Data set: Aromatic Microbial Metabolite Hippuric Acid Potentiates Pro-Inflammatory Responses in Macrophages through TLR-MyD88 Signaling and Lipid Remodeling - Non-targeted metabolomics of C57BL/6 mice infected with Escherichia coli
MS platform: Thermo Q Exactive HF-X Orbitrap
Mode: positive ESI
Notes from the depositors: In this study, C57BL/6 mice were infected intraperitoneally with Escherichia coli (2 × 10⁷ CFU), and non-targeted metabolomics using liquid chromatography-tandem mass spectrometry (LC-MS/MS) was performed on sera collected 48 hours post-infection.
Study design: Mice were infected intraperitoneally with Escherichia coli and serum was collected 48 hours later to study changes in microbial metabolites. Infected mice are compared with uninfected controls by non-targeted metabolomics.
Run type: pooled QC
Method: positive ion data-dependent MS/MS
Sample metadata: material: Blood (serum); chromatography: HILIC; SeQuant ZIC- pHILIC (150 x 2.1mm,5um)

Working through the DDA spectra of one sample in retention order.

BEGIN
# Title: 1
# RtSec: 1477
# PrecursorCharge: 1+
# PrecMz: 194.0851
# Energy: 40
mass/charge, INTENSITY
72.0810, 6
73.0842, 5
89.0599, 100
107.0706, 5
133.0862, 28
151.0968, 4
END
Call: Tentative composition C7H16NO3S+.
Peak formulas, by exact mass: 72.0810 C4H10N+ (loss of C3H6O3S) | 89.0599 C4H9O2+ (loss of C3H7NOS) | 107.0706 C4H11O3+ (loss of C3H5NS) | 133.0862 C6H13O3+ (loss of CH3NS)

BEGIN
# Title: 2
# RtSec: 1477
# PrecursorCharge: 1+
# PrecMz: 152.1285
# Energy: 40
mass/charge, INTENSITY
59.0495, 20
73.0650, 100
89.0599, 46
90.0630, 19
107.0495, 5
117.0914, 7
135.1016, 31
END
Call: C6H18NO3+; most likely C6H14O3 as [M+NH4]+. No structure assigned. Class: Organooxygen compounds.
Peak formulas, by exact mass: 59.0495 C3H7O+ (loss of C3H11NO2) | 73.0650 C4H9O+ (loss of C2H9NO2) | 89.0599 C4H9O2+ (loss of C2H9NO) | 117.0914 C6H13O2+ (loss of H2O + NH3) | 135.1016 C6H15O3+ (loss of NH3)
Ranked candidates for C6H14O3 [M+NH4]+: 2-(2-Ethoxyethoxy)ethanol, CCOCCOCCO, p=0.60 | something else, p=0.40

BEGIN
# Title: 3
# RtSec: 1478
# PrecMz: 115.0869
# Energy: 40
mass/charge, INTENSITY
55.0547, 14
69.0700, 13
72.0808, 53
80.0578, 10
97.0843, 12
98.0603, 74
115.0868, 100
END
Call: Not annotated.

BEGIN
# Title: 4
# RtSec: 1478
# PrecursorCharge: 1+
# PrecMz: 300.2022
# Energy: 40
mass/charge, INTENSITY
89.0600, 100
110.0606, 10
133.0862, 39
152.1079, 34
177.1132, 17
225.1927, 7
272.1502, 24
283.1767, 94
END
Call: Composition C12H30NO7+; not identified further. Class: Organooxygen compounds.
Peak formulas, by exact mass: 89.0600 C4H9O2+ | 133.0862 C6H13O3+ (loss of C6H17NO4) | 152.1079 C9H14NO+ (loss of C3H16O6) | 283.1767 C12H27O7+ (loss of NH3)

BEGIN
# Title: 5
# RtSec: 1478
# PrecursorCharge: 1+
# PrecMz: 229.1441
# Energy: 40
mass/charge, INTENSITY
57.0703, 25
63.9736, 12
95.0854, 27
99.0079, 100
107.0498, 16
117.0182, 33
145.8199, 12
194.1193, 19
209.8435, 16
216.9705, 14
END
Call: C12H21O4+; most likely C12H20O4 as [M+H]+. No structure assigned. Class: Fatty Acyls.
Peak formulas, by exact mass: 57.0703 C4H9+ (loss of C8H12O4) | 95.0854 C7H11+ (loss of C5H10O4) | 99.0079 C4H3O3+ (loss of C8H18O) | 107.0498 C7H7O+ (loss of C5H14O3) | 117.0182 C4H5O4+ (loss of C8H16)
Ranked candidates for C12H20O4 [M+H]+: bis(2-methylpropyl) (E)-but-2-enedioate, CC(C)COC(=O)C=CC(=O)OCC(C)C, p=0.19 | Dibutyl maleate, CCCCOC(=O)C=CC(=O)OCCCC, p=0.10 | bis(2-methylpropyl) 2-methylidenepropanedioate, C=C(C(=O)OCC(C)C)C(=O)OCC(C)C, p=0.04 | something else, p=0.67

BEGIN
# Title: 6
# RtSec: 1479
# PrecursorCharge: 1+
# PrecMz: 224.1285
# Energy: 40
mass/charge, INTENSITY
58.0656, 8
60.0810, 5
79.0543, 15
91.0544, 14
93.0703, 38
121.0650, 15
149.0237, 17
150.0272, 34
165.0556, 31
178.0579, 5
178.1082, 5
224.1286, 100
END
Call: Composition C12H18NO3+; not identified further.
Peak formulas, by exact mass: 58.0656 C3H8N+ (loss of C9H10O3) | 60.0810 C3H10N+ (loss of C9H8O3) | 79.0543 C6H7+ (loss of C6H11NO3) | 91.0544 C7H7+ (loss of C5H11NO3) | 93.0703 C7H9+ (loss of C5H9NO3) | 121.0650 C8H9O+ (loss of C4H9NO2) | 165.0556 C9H9O3+ (loss of C3H9N) | 224.1286 C12H18NO3+ precursor
Ranked candidates for C12H18NO3 [M]+: tyrosine betaine, C[N+](C)(C)C(Cc1ccc(O)cc1)C(=O)O, p=0.10 | C[N+](C)(C)CC(OC(=O)O)c1ccccc1 (in silico), p=0.05 | something else, p=0.85

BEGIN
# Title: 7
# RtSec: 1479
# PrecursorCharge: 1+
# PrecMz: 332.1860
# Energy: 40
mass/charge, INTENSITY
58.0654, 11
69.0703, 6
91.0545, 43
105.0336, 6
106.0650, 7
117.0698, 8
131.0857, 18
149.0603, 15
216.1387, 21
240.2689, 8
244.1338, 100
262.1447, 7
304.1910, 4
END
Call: Composition C19H26NO4+; not identified further.
Peak formulas, by exact mass: 58.0654 C3H8N+ | 69.0703 C5H9+ | 91.0545 C7H7+ | 105.0336 C7H5O+ | 106.0650 C7H8N+ | 117.0698 C9H9+ | 131.0857 C10H11+ | 149.0603 C9H9O2+ (loss of C10H17NO2) | 216.1387 C14H18NO+ (loss of C5H8O3) | 244.1338 C15H18NO2+ (loss of C4H8O2) | 262.1447 C15H20NO3+ (loss of C4H6O) | 304.1910 C18H26NO3+ (loss of CO)

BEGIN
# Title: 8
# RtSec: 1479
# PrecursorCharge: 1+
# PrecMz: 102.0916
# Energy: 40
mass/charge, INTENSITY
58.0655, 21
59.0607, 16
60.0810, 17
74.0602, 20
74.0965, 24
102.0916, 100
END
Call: Composition C5H12NO+; not identified further.
Peak formulas, by exact mass: 58.0655 C3H8N+ (loss of C2H4O) | 60.0810 C3H10N+ (loss of C2H2O) | 74.0602 C3H8NO+ (loss of C2H4) | 74.0965 C4H12N+ (loss of CO) | 102.0916 C5H12NO+ precursor

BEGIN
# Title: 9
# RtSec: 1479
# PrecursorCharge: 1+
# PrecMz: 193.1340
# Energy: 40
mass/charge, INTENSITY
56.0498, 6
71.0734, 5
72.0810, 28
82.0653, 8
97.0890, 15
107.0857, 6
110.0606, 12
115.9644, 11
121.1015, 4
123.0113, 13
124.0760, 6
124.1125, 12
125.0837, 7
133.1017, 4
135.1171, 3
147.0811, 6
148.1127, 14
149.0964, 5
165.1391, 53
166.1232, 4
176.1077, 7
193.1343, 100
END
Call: Composition C11H17N2O+; not identified further.
Peak formulas, by exact mass: 56.0498 C3H6N+ (loss of C8H11NO) | 72.0810 C4H10N+ (loss of C7H7NO) | 82.0653 C5H8N+ (loss of C6H9NO) | 107.0857 C8H11+ (loss of C3H6N2O) | 110.0606 C6H8NO+ (loss of C5H9N) | 121.1015 C9H13+ (loss of C2H4N2O) | 124.0760 C7H10NO+ (loss of C4H7N) | 124.1125 C8H14N+ (loss of C3H3NO) | 133.1017 C10H13+ (loss of CH4N2O) | 135.1171 C10H15+ (loss of CH2N2O) | 147.0811 C10H11O+ (loss of CH6N2) | 148.1127 C10H14N+ (loss of CH3NO) | 149.0964 C10H13O+ (loss of CH4N2) | 165.1391 C10H17N2+ (loss of CO) | 166.1232 C10H16NO+ (loss of HCN) | 176.1077 C11H14NO+ (loss of NH3) | 193.1343 C11H17N2O+ precursor

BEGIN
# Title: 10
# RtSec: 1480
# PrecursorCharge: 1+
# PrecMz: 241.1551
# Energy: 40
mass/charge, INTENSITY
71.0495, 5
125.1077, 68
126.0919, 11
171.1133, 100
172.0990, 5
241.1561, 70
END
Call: Composition C12H21N2O3+; not identified further. Class: Carboxylic acids and derivatives.
Peak formulas, by exact mass: 71.0495 C4H7O+ (loss of C8H14N2O2) | 125.1077 C7H13N2+ (loss of C5H8O3) | 126.0919 C7H12NO+ (loss of C5H9NO2) | 171.1133 C8H15N2O2+ (loss of C4H6O) | 241.1561 C12H21N2O3+ precursor

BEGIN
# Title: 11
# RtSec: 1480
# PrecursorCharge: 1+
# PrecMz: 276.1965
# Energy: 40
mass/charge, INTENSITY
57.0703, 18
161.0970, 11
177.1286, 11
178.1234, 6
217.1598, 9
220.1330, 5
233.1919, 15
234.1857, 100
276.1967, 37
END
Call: Composition C17H26NO2+; not identified further.
Peak formulas, by exact mass: 57.0703 C4H9+ | 161.0970 C11H13O+ (loss of C6H13NO) | 177.1286 C12H17O+ (loss of C5H9NO) | 178.1234 C11H16NO+ (loss of C6H10O) | 217.1598 C15H21O+ (loss of C2H5NO) | 220.1330 C13H18NO2+ (loss of C4H8) | 234.1857 C15H24NO+ (loss of C2H2O) | 276.1967 C17H26NO2+ precursor

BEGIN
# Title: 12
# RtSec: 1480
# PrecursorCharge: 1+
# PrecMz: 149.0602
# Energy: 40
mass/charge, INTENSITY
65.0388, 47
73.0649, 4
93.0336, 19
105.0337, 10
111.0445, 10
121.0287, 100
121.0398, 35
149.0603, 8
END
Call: Composition C9H9O2+; not identified further.
Peak formulas, by exact mass: 65.0388 C5H5+ (loss of C4H4O2) | 93.0336 C6H5O+ (loss of C3H4O) | 105.0337 C7H5O+ (loss of C2H4O) | 111.0445 C6H7O2+ (loss of C3H2) | 121.0287 C7H5O2+ (loss of C2H4) | 149.0603 C9H9O2+ precursor
Ranked candidates for C9H10O3 [M+H-H2O]+: Ethyl salicylate, CCOC(=O)c1ccccc1O, p=0.11 | 2-Ethoxybenzoic acid, CCOc1ccccc1C(=O)O, p=0.03 | something else, p=0.86

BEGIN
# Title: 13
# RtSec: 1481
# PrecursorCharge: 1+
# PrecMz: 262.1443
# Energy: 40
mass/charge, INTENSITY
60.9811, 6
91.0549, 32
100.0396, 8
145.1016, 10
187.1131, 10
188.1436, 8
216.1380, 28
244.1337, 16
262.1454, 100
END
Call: C15H20NO3+; most likely C15H19NO3 as [M+H]+. No structure assigned.
Peak formulas, by exact mass: 91.0549 C7H7+ (loss of C8H13NO3) | 100.0396 C4H6NO2+ (loss of C11H14O) | 145.1016 C11H13+ (loss of C4H7NO3) | 187.1131 C13H15O+ (loss of C2H5NO2) | 188.1436 C13H18N+ (loss of C2H2O3) | 216.1380 C14H18NO+ (loss of CH2O2) | 244.1337 C15H18NO2+ (loss of H2O) | 262.1454 C15H20NO3+ precursor

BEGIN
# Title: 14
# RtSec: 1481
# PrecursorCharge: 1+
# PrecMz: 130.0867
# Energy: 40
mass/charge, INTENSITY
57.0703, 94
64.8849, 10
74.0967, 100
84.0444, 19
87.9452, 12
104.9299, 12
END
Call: C6H12NO2+; most likely C6H11NO2 as [M+H]+. No structure assigned.
Peak formulas, by exact mass: 57.0703 C4H9+ (loss of C2H3NO2) | 74.0967 C4H12N+ (loss of C2O2) | 84.0444 C4H6NO+ (loss of C2H6O)
Ranked candidates for C6H11NO2 [M+H]+: Pipecolic acid, O=C(O)C1CCCCN1, p=0.37 | N-(2-methylpropyl)-2-oxoacetamide, CC(C)CNC(=O)C=O, p=0.04 | something else, p=0.59

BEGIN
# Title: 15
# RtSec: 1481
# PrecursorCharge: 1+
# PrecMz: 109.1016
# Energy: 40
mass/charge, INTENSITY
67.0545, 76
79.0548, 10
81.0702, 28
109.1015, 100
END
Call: Composition C8H13+; not identified further.
Peak formulas, by exact mass: 67.0545 C5H7+ (loss of C3H6) | 79.0548 C6H7+ (loss of C2H6) | 81.0702 C6H9+ (loss of C2H4) | 109.1015 C8H13+ precursor

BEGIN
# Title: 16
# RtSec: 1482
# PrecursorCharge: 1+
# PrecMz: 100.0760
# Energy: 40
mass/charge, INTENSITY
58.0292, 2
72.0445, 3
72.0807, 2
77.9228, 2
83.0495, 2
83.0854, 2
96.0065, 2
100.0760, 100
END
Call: Composition C5H10NO+; not identified further.
Peak formulas, by exact mass: 58.0292 C2H4NO+ (loss of C3H6) | 72.0445 C3H6NO+ (loss of C2H4) | 72.0807 C4H10N+ (loss of CO) | 83.0495 C5H7O+ (loss of NH3) | 100.0760 C5H10NO+ precursor
Ranked candidates for C5H9NO [M+H]+: alpha-Valerolactam, CCCC1NC1=O, p=0.20 | 6-methyl-5,6-dihydro-4H-1,3-oxazine, CC1CCN=CO1, p=0.11 | 2-ethenyloxetan-2-amine, C=CC1(N)CCO1, p=0.10 | something else, p=0.59

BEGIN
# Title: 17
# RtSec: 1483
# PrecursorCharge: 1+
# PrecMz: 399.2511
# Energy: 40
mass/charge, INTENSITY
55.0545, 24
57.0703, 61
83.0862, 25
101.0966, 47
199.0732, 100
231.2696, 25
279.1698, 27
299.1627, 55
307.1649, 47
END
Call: Tri(butoxyethyl)phosphate, CCCCOCCOP(=O)(OCCOCCCC)OCCOCCCC or a close isomer (C18H39O7P, [M+H]+). Class: Organic phosphoric acids and derivatives.
Peak formulas, by exact mass: 55.0545 C4H7+ | 57.0703 C4H9+ | 83.0862 C6H11+ | 101.0966 C6H13O+ | 199.0732 C6H16O5P+ | 299.1627 C12H28O6P+ (loss of C6H12O)
Ranked candidates for C18H39O7P [M+H]+: Tri(butoxyethyl)phosphate, CCCCOCCOP(=O)(OCCOCCCC)OCCOCCCC, p=0.46 | something else, p=0.54

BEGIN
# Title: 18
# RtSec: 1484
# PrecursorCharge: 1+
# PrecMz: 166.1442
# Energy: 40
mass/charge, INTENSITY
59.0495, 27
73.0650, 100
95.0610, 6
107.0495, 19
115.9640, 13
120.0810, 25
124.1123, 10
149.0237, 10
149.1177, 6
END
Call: C7H20NO3+; most likely C7H16O3 as [M+NH4]+. No structure assigned. Class: Organooxygen compounds.
Peak formulas, by exact mass: 59.0495 C3H7O+ (loss of C4H13NO2) | 73.0650 C4H9O+ (loss of C3H11NO2) | 149.1177 C7H17O3+ (loss of NH3)
Ranked candidates for C7H16O3 [M+NH4]+: 1-(1-methoxypropan-2-yloxy)propan-2-ol, COCC(C)OCC(C)O, p=0.14 | 1-(2-methoxypropoxy)propan-2-ol, COC(C)COCC(C)O, p=0.04 | 2-(1-methoxypropan-2-yloxy)propan-1-ol, COCC(C)OC(C)CO, p=0.04 | 1-ethoxy-2-(2-methoxyethoxy)ethane, CCOCCOCCOC, p=0.03 | something else, p=0.75

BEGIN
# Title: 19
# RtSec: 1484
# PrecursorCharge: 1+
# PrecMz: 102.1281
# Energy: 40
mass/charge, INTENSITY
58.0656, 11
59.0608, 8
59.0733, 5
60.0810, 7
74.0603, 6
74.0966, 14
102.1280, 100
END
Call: Composition C6H16N+; not identified further. Class: Organonitrogen compounds.
Peak formulas, by exact mass: 58.0656 C3H8N+ (loss of C3H8) | 60.0810 C3H10N+ (loss of C3H6) | 74.0966 C4H12N+ (loss of C2H4) | 102.1280 C6H16N+ precursor

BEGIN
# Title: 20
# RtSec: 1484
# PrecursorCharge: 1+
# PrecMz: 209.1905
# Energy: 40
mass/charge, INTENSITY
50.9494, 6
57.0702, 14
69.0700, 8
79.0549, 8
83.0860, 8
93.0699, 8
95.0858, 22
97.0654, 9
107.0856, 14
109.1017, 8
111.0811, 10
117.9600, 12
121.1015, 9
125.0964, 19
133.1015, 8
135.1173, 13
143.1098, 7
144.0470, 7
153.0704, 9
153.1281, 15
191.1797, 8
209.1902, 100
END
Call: Composition C14H25O+; not identified further.
Peak formulas, by exact mass: 57.0702 C4H9+ (loss of C10H16O) | 69.0700 C5H9+ (loss of C9H16O) | 79.0549 C6H7+ (loss of C8H18O) | 83.0860 C6H11+ (loss of C8H14O) | 93.0699 C7H9+ (loss of C7H16O) | 95.0858 C7H11+ (loss of C7H14O) | 97.0654 C6H9O+ (loss of C8H16) | 107.0856 C8H11+ (loss of C6H14O) | 109.1017 C8H13+ (loss of C6H12O) | 111.0811 C7H11O+ (loss of C7H14) | 121.1015 C9H13+ (loss of C5H12O) | 125.0964 C8H13O+ (loss of C6H12) | 135.1173 C10H15+ (loss of C4H10O) | 153.1281 C10H17O+ (loss of C4H8) | 191.1797 C14H23+ (loss of H2O) | 209.1902 C14H25O+ precursor

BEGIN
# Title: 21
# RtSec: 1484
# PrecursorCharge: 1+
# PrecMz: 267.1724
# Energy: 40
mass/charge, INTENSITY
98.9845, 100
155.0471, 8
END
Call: C12H27O4P, seen as [M+H]+; assigned to Tributyl phosphate, CCCCOP(=O)(OCCCC)OCCCC. Class: Organic phosphoric acids and derivatives.
Peak formulas, by exact mass: 98.9845 H4O4P+ (loss of C12H24) | 155.0471 C4H12O4P+ (loss of C8H16)
Ranked candidates for C12H27O4P [M+H]+: Tributyl phosphate, CCCCOP(=O)(OCCCC)OCCCC, p=0.91 | something else, p=0.09

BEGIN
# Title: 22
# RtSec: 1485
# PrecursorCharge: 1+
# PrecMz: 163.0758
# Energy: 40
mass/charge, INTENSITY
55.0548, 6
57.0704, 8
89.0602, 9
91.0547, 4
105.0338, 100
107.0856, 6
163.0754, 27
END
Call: Composition C10H11O2+; not identified further.
Peak formulas, by exact mass: 55.0548 C4H7+ (loss of C6H4O2) | 91.0547 C7H7+ (loss of C3H4O2) | 105.0338 C7H5O+ (loss of C3H6O) | 107.0856 C8H11+ (loss of C2O2) | 163.0754 C10H11O2+ precursor
Ranked candidates for C10H10O2 [M+H]+: Allyl benzoate, C=CCOC(=O)c1ccccc1, p=0.20 | Benzoylacetone, CC(=O)CC(=O)c1ccccc1, p=0.10 | cyclopropyl benzoate, O=C(OC1CC1)c1ccccc1, p=0.06 | something else, p=0.64

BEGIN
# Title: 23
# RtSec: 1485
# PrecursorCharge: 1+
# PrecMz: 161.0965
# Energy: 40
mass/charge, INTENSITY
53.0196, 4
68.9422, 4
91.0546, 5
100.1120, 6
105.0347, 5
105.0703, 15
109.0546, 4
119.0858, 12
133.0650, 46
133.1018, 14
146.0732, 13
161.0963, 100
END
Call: Composition C11H13O+; not identified further.
Peak formulas, by exact mass: 91.0546 C7H7+ (loss of C4H6O) | 105.0347 C7H5O+ (loss of C4H8) | 105.0703 C8H9+ (loss of C3H4O) | 119.0858 C9H11+ (loss of C2H2O) | 133.0650 C9H9O+ (loss of C2H4) | 133.1018 C10H13+ (loss of CO) | 146.0732 C10H10O+• | 161.0963 C11H13O+ precursor

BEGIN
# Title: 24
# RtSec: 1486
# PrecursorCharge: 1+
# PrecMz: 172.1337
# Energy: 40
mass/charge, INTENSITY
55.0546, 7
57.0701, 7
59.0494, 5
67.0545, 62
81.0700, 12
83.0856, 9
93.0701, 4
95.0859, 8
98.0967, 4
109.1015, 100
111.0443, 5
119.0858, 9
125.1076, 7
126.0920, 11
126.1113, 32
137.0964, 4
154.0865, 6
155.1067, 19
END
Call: Composition C9H18NO2+; not identified further.
Peak formulas, by exact mass: 55.0546 C4H7+ (loss of C5H11NO2) | 57.0701 C4H9+ (loss of C5H9NO2) | 59.0494 C3H7O+ (loss of C6H11NO) | 67.0545 C5H7+ (loss of C4H11NO2) | 81.0700 C6H9+ (loss of C3H9NO2) | 83.0856 C6H11+ (loss of C3H7NO2) | 93.0701 C7H9+ (loss of C2H9NO2) | 95.0859 C7H11+ (loss of C2H7NO2) | 109.1015 C8H13+ (loss of CH5NO2) | 119.0858 C9H11+ (loss of 2 H2O + NH3) | 137.0964 C9H13O+ (loss of H2O + NH3) | 155.1067 C9H15O2+ (loss of NH3)

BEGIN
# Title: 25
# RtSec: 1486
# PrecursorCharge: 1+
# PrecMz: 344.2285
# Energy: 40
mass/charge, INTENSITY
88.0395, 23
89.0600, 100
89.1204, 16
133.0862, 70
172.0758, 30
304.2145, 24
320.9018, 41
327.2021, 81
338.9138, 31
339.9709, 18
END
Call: Composition C14H34NO8+; not identified further. Class: Organooxygen compounds.
Peak formulas, by exact mass: 89.0600 C4H9O2+ | 133.0862 C6H13O3+ | 327.2021 C14H31O8+ (loss of NH3)
